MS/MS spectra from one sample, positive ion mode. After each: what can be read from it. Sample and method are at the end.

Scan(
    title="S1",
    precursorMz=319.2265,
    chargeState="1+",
    peaks=[(76.077, 6), (97.101, 5, "C7H13+"), (119.083, 6), (147.114, 6), (163.149, 5, "C12H19+ loss of C8H12O3"), (165.125, 5, "C11H17O+ loss of C9H14O2"), (172.079, 5), (173.130, 5), (179.124, 10), (185.133, 7, "C14H17+ loss of C6H14O3"), (211.140, 6), (219.133, 7), (245.148, 5), (246.225, 6), (255.221, 13), (257.221, 5), (263.193, 8), (270.287, 6), (270.318, 6), (271.169, 6, "C18H23O2+ loss of C2H8O"), (273.222, 100, "C19H29O+ loss of CH2O2"), (273.259, 9), (274.221, 27), (285.185, 11, "C19H25O2+ loss of CH6O"), (291.225, 13), (303.193, 6, "C19H27O3+ loss of CH4"), (317.211, 21), (319.229, 31, "C20H31O3+ precursor")]
)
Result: Likely formula C20H30O3 ([M+H]+, ion C20H31O3+). Elutes at 320 s.
Candidates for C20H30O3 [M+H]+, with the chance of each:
  Isosteviol, CC12CCC3C(CCC4C(C)(C(=O)O)CCCC34C)(CC1=O)C2 0.17
  Steviol, C=C1CC23CCC4C(C)(C(=O)O)CCCC4(C)C2CCC1(O)C3 0.05
  CC12CCC3C4(C)CCCC(C)(C(=O)O)C4CCC3(C1)C1OC12 0.03
  other 0.75

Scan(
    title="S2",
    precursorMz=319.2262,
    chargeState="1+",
    peaks=[(81.084, 9), (109.108, 9), (125.131, 9, "C9H17+ loss of C11H14O3"), (147.116, 17, "C11H15+ loss of C9H16O3"), (161.137, 8), (167.143, 12, "C11H19O+ loss of C9H12O2"), (169.102, 8, "C13H13+ loss of C7H18O3"), (173.128, 11), (178.134, 8), (181.161, 7), (189.053, 9), (193.120, 21, "C12H17O2+ loss of C8H14O"), (205.122, 8, "C13H17O2+ loss of C7H14O"), (245.227, 7, "C18H29+ loss of C2H2O3"), (255.208, 18, "C19H27+ loss of CH2O2 + H2O"), (256.219, 8), (257.188, 15, "C18H25O+ loss of C2H6O2"), (268.181, 7), (273.220, 30, "C19H29O+ loss of CH2O2"), (274.226, 26), (275.201, 16, "C18H27O2+ loss of C2H4O"), (276.891, 11), (285.192, 20), (301.210, 12), (303.198, 19, "C19H27O3+ loss of CH4"), (303.225, 8), (317.201, 18), (319.225, 100, "C20H31O3+ precursor")]
)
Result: The ion is C20H31O3+. Elutes at 323 s.
Candidates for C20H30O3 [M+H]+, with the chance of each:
  Isosteviol, CC12CCC3C(CCC4C(C)(C(=O)O)CCCC34C)(CC1=O)C2 0.24
  other 0.76

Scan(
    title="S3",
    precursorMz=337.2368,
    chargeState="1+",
    peaks=[(109.101, 10, "C8H13+"), (121.099, 5), (125.096, 5, "C8H13O+"), (137.131, 7, "C10H17+"), (145.100, 5, "C11H13+ loss of C9H20O4"), (151.115, 6), (161.136, 5), (163.155, 5), (187.153, 8), (189.160, 7), (193.120, 24, "C12H17O2+ loss of C8H16O2"), (205.120, 9), (210.137, 5), (215.180, 6), (241.195, 5), (245.229, 21), (255.209, 21, "C19H27+ loss of CH6O4"), (272.217, 6), (273.219, 35, "C19H29O+ loss of CH2O2 + H2O"), (274.225, 6), (291.232, 35, "C19H31O2+ loss of CH2O2"), (301.216, 68, "C20H29O2+ loss of 2 H2O"), (302.219, 14), (319.225, 100, "C20H31O3+ loss of H2O"), (320.231, 19), (321.232, 6), (335.219, 15), (337.236, 38, "C20H33O4+ precursor")]
)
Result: Level 3: related to the [M+H]+ ion of a known compound, C=CC1(C)CC(O)C2(CCC3C(C)(C(=O)O)CCCC3(C)C2=O)C1, with +H2 (+2.0157 Da). 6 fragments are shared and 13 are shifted. Likely C20H32O4, observed as [M+H]+. Treat the relationship as a lead only. Elutes at 324 s.

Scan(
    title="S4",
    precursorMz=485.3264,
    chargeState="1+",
    peaks=[(161.130, 19, "C12H17+"), (167.105, 24, "C10H15O2+"), (177.090, 21, "C11H13O2+"), (189.162, 55, "C14H21+"), (191.123, 42), (201.160, 27), (202.167, 21), (203.179, 21, "C15H23+"), (210.078, 19), (210.156, 21), (228.121, 24), (228.193, 21), (349.221, 20), (393.319, 83, "C28H41O+ loss of C2H4O4"), (393.372, 20), (394.322, 33), (396.141, 25), (411.327, 93, "C28H43O2+ loss of C2H2O3"), (412.337, 63), (421.308, 31, "C29H41O2+ loss of CH2O2 + H2O"), (434.163, 22), (438.300, 21), (439.317, 100, "C29H43O3+ loss of CH2O2"), (457.329, 94, "C29H45O4+ loss of CO"), (458.333, 42), (467.292, 21), (468.317, 31), (483.310, 36)]
)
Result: The ion is C30H45O5+. Elutes at 330 s.

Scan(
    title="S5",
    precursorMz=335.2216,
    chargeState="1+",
    peaks=[(89.055, 10), (135.115, 14), (159.119, 9), (167.082, 9), (167.111, 11), (175.146, 15, "C13H19+ loss of C7H12O4"), (185.131, 13, "C14H17+ loss of C6H14O4"), (201.163, 60, "C15H21+ loss of C5H10O4"), (205.121, 9, "C13H17O2+ loss of C7H14O2"), (213.165, 10, "C16H21+ loss of C4H10O4"), (214.162, 14), (243.211, 19, "C18H27+ loss of C2H4O4"), (244.210, 13), (249.146, 22, "C15H21O3+ loss of C5H10O"), (253.193, 25, "C19H25+ loss of CH6O4"), (255.210, 9, "C19H27+ loss of CH4O4"), (257.192, 14, "C18H25O+ loss of C2H6O3"), (259.168, 37, "C17H23O2+ loss of C3H8O2"), (260.172, 22), (271.206, 50, "C19H27O+ loss of CH2O2 + H2O"), (272.206, 28), (278.059, 9), (281.190, 10, "C20H25O+ loss of 3 H2O"), (289.216, 32, "C19H29O2+ loss of CH2O2"), (299.199, 20, "C20H27O2+ loss of 2 H2O"), (317.212, 30, "C20H29O3+ loss of H2O"), (318.214, 18), (335.220, 100, "C20H31O4+ precursor")]
)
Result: The ion is C20H31O4+. Elutes at 335 s.

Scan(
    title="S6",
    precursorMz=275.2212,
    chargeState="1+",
    peaks=[(81.067, 3), (85.104, 2), (89.064, 3), (95.086, 7, "C7H11+ loss of C8H20O4"), (109.102, 13, "C8H13+ loss of C7H18O4"), (123.117, 4), (165.161, 3), (183.174, 60, "C12H23O+ loss of C3H8O3"), (184.177, 11), (201.185, 6, "C12H25O2+ loss of C3H6O2"), (224.199, 2), (257.210, 100, "C15H29O3+ loss of H2O"), (258.216, 11), (259.213, 3), (275.218, 6)]
)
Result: Lipid MG 12:0 (C15H30O4, [M+H]+); chains and positions are not fixed. Elutes at 344 s.

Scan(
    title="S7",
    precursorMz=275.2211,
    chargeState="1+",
    peaks=[(75.042, 2), (95.085, 9, "C7H11+ loss of C8H20O4"), (97.099, 7, "C7H13+ loss of C8H18O4"), (109.100, 6, "C8H13+ loss of C7H18O4"), (123.118, 2), (165.162, 4), (183.173, 86, "C12H23O+ loss of C3H8O3"), (184.176, 8), (201.184, 12, "C12H25O2+ loss of C3H6O2"), (242.208, 3), (257.211, 100, "C15H29O3+ loss of H2O"), (258.215, 19), (275.221, 5, "C15H31O4+ precursor")]
)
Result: Lipid MG 12:0 (C15H30O4, [M+H]+); chains and positions are not fixed. Elutes at 345 s.

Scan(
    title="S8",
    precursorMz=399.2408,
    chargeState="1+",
    peaks=[(85.099, 4), (89.056, 5), (109.099, 4, "C8H13+"), (127.139, 6), (133.085, 5, "C6H13O3+"), (151.096, 69, "C6H15O4+"), (152.098, 5), (161.131, 3), (164.113, 6), (170.013, 3), (241.005, 5), (253.164, 3), (280.214, 3), (285.146, 6), (296.296, 37), (296.336, 4), (298.182, 4), (319.285, 100, "C18H39O4+ loss of SO3"), (320.283, 26), (336.139, 3), (338.226, 5), (357.141, 4), (357.198, 3), (361.192, 6), (365.242, 4), (381.310, 5), (383.255, 4), (397.310, 8)]
)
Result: Likely formula C18H38O7S ([M+H]+, ion C18H39O7S+). Likely class: Organic sulfuric acids and derivatives. Elutes at 348 s.
Candidates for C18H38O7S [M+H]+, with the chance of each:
  2-[2-(2-dodecoxyethoxy)ethoxy]ethyl hydrogen sulfate, CCCCCCCCCCCCOCCOCCOCCOS(=O)(=O)O 0.50
  other 0.50

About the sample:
Sample origin: Homo sapiens
Instrument: maXis
Preparation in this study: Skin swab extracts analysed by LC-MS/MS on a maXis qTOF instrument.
Material: skin swab extract
Project: skin swabs
MassIVE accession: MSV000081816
